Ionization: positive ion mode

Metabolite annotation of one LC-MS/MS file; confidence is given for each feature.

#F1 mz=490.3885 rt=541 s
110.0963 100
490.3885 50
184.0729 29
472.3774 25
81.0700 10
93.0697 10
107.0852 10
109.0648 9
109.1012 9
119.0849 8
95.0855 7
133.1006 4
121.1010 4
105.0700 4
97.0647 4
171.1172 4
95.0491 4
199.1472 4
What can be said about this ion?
Ion formula C30H52NO4+; adduct and structure open.
Assigned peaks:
81.0700 C6H9+
93.0697 C7H9+
95.0855 C7H11+
107.0852 C8H11+
109.0648 C7H9O+
109.1012 C8H13+
110.0963 C7H12N+
119.0849 C9H11+
184.0729 C9H12O4+•
472.3774 C30H50NO3+ (H2O lost)
490.3885 C30H52NO4+ precursor

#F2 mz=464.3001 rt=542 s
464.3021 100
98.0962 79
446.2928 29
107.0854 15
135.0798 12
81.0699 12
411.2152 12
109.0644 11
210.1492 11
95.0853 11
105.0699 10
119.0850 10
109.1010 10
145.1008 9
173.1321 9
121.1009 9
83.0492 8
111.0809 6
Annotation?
Ion formula C26H42NO6+; adduct and structure open.
Assigned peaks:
81.0699 C6H9+
83.0492 C5H7O+
95.0853 C7H11+
98.0962 C6H12N+
105.0699 C8H9+
107.0854 C8H11+
109.0644 C7H9O+
109.1010 C8H13+
111.0809 C7H11O+
119.0850 C9H11+
135.0798 C9H11O+
173.1321 C13H17+
210.1492 C12H20NO2+
464.3021 C26H42NO6+ precursor

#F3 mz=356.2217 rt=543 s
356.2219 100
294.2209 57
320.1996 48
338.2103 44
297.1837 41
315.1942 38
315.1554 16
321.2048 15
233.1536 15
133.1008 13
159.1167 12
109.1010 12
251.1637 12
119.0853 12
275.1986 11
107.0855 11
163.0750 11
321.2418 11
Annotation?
Ion formula C22H30NO3+; adduct and structure open.
Assigned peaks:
107.0855 C8H11+
109.1010 C8H13+
119.0853 C9H11+
159.1167 C12H15+
163.0750 C10H11O2+
233.1536 C15H21O2+
251.1637 C15H23O3+
294.2209 C21H28N+ (CH2O3 lost)
297.1837 C20H25O2+ (C2H5NO lost)
315.1942 C20H27O3+ (C2H3N lost)
320.1996 C22H26NO+ (2 H2O lost)
338.2103 C22H28NO2+ (H2O lost)
356.2219 C22H30NO3+ precursor

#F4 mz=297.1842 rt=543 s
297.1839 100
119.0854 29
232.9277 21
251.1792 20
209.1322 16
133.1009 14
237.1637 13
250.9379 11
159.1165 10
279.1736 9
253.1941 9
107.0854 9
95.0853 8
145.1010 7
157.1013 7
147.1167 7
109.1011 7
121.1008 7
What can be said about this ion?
Ion formula C20H25O2+; adduct and structure open.
Assigned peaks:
95.0853 C7H11+
107.0854 C8H11+
109.1011 C8H13+
119.0854 C9H11+
147.1167 C11H15+
157.1013 C12H13+
159.1165 C12H15+
209.1322 C16H17+ (C4H8O2 lost)
237.1637 C18H21+ (C2H4O2 lost)
251.1792 C19H23+ (CH2O2 lost)
253.1941 C19H25+ (CO2 lost)
279.1736 C20H23O+ (H2O lost)
297.1839 C20H25O2+ precursor

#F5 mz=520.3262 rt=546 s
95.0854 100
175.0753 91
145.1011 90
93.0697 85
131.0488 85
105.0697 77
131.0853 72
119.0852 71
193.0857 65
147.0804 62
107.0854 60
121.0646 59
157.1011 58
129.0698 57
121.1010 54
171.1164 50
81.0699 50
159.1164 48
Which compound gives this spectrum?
Ion C29H46NO7+, likely [M+NH4]+ of C29H42O7; structure open.
Assigned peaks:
81.0699 C6H9+
93.0697 C7H9+
95.0854 C7H11+
105.0697 C8H9+
107.0854 C8H11+
119.0852 C9H11+
121.0646 C8H9O+
129.0698 C10H9+
131.0488 C9H7O+
131.0853 C10H11+
147.0804 C10H11O+
157.1011 C12H13+
159.1164 C12H15+
171.1164 C13H15+
175.0753 C11H11O2+
193.0857 C11H13O3+
